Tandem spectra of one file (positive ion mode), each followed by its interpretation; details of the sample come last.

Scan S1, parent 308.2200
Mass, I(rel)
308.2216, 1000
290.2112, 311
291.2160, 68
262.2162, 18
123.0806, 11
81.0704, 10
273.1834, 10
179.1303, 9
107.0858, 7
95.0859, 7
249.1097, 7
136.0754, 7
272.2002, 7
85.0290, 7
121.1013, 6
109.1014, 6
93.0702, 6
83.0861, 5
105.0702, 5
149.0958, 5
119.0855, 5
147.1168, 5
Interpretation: Ion C18H30NO3+, likely [M+H]+ of C18H29NO3; structure open. RT 3.5 min.
Assigned peaks: 262.2162 C17H28NO+ loss of CH2O2; 290.2112 C18H28NO2+ loss of H2O; 308.2216 C18H30NO3+ precursor
Chance of each structure for C18H29NO3 [M+H]+: 1-hydroxy-12-(5-hydroxy-6-methylpyridin-2-yl)dodecan-6-one, Cc1nc(CCCCCCC(=O)CCCCCO)ccc1O, p=6%; 12-(4-hydroxyanilino)dodecanoic acid, O=C(O)CCCCCCCCCCCNc1ccc(O)cc1, p=4%; O=C(O)CC1(CN2CC3(CCCCC3)CC2=O)CCCCC1, p=3%; something else, p=87%

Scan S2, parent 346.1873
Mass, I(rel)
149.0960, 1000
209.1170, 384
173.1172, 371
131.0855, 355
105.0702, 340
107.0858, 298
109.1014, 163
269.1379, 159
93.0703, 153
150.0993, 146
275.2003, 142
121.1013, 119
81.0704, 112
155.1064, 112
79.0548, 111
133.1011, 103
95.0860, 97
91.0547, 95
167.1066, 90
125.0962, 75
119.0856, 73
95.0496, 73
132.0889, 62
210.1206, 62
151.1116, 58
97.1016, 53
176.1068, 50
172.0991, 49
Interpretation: Ion C16H28NO7+, likely [M+NH4]+ of C16H24O7; structure open. Class: Carboxylic acids and derivatives. RT 3.5 min.
Assigned peaks: 79.0548 C6H7+; 81.0704 C6H9+; 91.0547 C7H7+; 93.0703 C7H9+; 95.0496 C6H7O+; 95.0860 C7H11+; 97.1016 C7H13+; 105.0702 C8H9+; 107.0858 C8H11+; 109.1014 C8H13+; 119.0856 C9H11+; 121.1013 C9H13+; 125.0962 C8H13O+; 131.0855 C10H11+; 149.0960 C10H13O+; 151.1116 C10H15O+; 155.1064 C9H15O2+; 167.1066 C10H15O2+; 173.1172 C9H17O3+; 176.1068 C11H14NO+; 209.1170 C12H17O3+; 269.1379 C14H21O5+ loss of C2H7NO2

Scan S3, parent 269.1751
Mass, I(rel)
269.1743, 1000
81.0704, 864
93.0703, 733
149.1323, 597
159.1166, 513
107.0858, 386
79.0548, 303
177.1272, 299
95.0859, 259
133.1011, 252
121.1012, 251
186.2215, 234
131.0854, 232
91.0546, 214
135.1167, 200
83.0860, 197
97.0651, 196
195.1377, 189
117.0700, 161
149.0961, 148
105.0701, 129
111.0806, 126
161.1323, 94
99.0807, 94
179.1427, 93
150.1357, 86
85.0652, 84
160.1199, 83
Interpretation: Composition C15H25O4+; not identified further. RT 3.6 min.
Assigned peaks: 79.0548 C6H7+; 81.0704 C6H9+; 83.0860 C6H11+; 85.0652 C5H9O+; 91.0546 C7H7+; 93.0703 C7H9+; 95.0859 C7H11+; 97.0651 C6H9O+; 99.0807 C6H11O+; 105.0701 C8H9+; 107.0858 C8H11+; 111.0806 C7H11O+; 117.0700 C9H9+; 121.1012 C9H13+; 131.0854 C10H11+; 135.1167 C10H15+; 149.0961 C10H13O+; 149.1323 C11H17+; 159.1166 C12H15+; 161.1323 C12H17+; 177.1272 C12H17O+ loss of C3H8O3; 179.1427 C12H19O+ loss of C3H6O3; 195.1377 C12H19O2+ loss of C3H6O2; 269.1743 C15H25O4+ precursor

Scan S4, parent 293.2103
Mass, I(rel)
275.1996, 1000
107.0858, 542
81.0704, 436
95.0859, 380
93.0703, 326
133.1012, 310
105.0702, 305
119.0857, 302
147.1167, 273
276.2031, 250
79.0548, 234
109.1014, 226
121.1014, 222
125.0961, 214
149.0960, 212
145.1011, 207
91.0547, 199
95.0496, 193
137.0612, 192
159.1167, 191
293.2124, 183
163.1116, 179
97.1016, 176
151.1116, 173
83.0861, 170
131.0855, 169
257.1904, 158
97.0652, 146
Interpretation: Composition C18H29O3+; not identified further. RT 3.6 min.
Assigned peaks: 79.0548 C6H7+; 81.0704 C6H9+; 83.0861 C6H11+; 91.0547 C7H7+; 93.0703 C7H9+; 95.0496 C6H7O+; 95.0859 C7H11+; 97.0652 C6H9O+; 97.1016 C7H13+; 105.0702 C8H9+; 107.0858 C8H11+; 109.1014 C8H13+; 119.0857 C9H11+; 121.1014 C9H13+; 125.0961 C8H13O+; 131.0855 C10H11+; 145.1011 C11H13+; 147.1167 C11H15+; 149.0960 C10H13O+; 151.1116 C10H15O+; 159.1167 C12H15+; 163.1116 C11H15O+; 257.1904 C18H25O+ loss of 2 H2O; 275.1996 C18H27O2+ loss of H2O; 293.2124 C18H29O3+ precursor

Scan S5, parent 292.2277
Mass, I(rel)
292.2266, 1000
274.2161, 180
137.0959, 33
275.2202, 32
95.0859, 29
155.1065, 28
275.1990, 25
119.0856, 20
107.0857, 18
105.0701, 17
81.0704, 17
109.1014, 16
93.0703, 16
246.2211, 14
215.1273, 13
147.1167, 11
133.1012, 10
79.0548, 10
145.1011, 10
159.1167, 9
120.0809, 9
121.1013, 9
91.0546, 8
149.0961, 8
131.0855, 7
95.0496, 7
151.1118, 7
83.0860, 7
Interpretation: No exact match. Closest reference: FA 18:2;O3 ([M+H-2H2O]+ 293.2111), shifted by -0.9840 (+HN -O). Ion formula C18H30NO2+. Treat the relationship as a lead only. RT 3.5 min.
Assigned peaks: 79.0548 C6H7+; 81.0704 C6H9+; 83.0860 C6H11+; 91.0546 C7H7+; 93.0703 C7H9+; 95.0496 C6H7O+; 95.0859 C7H11+; 105.0701 C8H9+; 107.0857 C8H11+; 109.1014 C8H13+; 119.0856 C9H11+; 120.0809 C8H10N+; 121.1013 C9H13+; 131.0855 C10H11+; 137.0959 C9H13O+; 145.1011 C11H13+; 147.1167 C11H15+; 149.0961 C10H13O+; 151.1118 C10H15O+; 159.1167 C12H15+; 246.2211 C17H28N+ loss of CH2O2; 274.2161 C18H28NO+ loss of H2O; 292.2266 C18H30NO2+ precursor

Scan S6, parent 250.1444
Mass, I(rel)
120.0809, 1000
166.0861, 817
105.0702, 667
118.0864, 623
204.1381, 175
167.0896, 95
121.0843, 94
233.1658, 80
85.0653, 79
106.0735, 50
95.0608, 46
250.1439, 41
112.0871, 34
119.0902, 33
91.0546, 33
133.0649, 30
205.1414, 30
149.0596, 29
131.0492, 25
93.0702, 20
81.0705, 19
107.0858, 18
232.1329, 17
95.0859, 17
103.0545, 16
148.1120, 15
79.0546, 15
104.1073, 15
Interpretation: Tentative: 2-pentanamido-3-phenylpropanoic acid (C14H19NO3, [M+H]+), CCCCC(=O)NC(Cc1ccccc1)C(=O)O, or a close isomer. RT 3.5 min.
Assigned peaks: 85.0653 C5H9O+; 93.0702 C7H9+; 103.0545 C8H7+; 105.0702 C8H9+; 118.0864 C5H12NO2+; 120.0809 C8H10N+; 131.0492 C9H7O+; 149.0596 C9H9O2+; 166.0861 C9H12NO2+ loss of C5H8O; 204.1381 C13H18NO+ loss of CH2O2; 232.1329 C14H18NO2+ loss of H2O; 250.1439 C14H20NO3+ precursor

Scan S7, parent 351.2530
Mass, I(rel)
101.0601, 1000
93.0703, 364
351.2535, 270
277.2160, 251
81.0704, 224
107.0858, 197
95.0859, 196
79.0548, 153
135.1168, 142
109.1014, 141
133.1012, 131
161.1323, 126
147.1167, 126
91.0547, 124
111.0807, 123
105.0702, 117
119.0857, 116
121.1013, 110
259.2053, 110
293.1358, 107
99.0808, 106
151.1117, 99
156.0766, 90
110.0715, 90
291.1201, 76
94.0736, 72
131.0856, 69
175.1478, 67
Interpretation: Ion formula probably C21H35O4+. RT 3.6 min.
Assigned peaks: 79.0548 C6H7+; 81.0704 C6H9+; 91.0547 C7H7+; 93.0703 C7H9+; 95.0859 C7H11+; 99.0808 C6H11O+; 101.0601 C5H9O2+; 105.0702 C8H9+; 107.0858 C8H11+; 109.1014 C8H13+; 111.0807 C7H11O+; 119.0857 C9H11+; 121.1013 C9H13+; 131.0856 C10H11+; 135.1168 C10H15+; 147.1167 C11H15+; 151.1117 C10H15O+; 161.1323 C12H17+; 175.1478 C13H19+; 259.2053 C18H27O+ loss of C3H8O3; 277.2160 C18H29O2+ loss of C3H6O2; 351.2535 C21H35O4+ precursor

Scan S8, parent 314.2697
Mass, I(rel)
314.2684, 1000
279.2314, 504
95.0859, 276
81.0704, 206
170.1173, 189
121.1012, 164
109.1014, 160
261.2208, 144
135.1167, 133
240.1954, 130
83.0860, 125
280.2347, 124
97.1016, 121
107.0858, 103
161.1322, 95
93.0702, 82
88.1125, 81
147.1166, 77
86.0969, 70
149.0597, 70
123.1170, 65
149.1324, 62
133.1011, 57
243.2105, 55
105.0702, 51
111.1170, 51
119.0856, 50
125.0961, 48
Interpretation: Composition C18H36NO3+; not identified further. RT 3.5 min.
Assigned peaks: 81.0704 C6H9+; 83.0860 C6H11+; 93.0702 C7H9+; 95.0859 C7H11+; 97.1016 C7H13+; 105.0702 C8H9+; 107.0858 C8H11+; 109.1014 C8H13+; 111.1170 C8H15+; 119.0856 C9H11+; 121.1012 C9H13+; 123.1170 C9H15+; 125.0961 C8H13O+; 135.1167 C10H15+; 147.1166 C11H15+; 149.1324 C11H17+; 161.1322 C12H17+; 170.1173 C9H16NO2+; 240.1954 C14H26NO2+ loss of C4H10O; 243.2105 C18H27+ loss of H9NO3; 261.2208 C18H29O+ loss of 2 H2O + NH3; 279.2314 C18H31O2+ loss of H2O + NH3; 314.2684 C18H36NO3+ precursor

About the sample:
Organism: Homo sapiens
Mass spectrometer: Q Exactive
Preparation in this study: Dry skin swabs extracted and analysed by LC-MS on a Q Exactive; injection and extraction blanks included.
Clinical group: post rupture
Material: skin swab, left hip (dry swab)
Time: 10 days since placement
Data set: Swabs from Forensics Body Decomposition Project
Tags: Corpse, Swab, Decomposition
Repository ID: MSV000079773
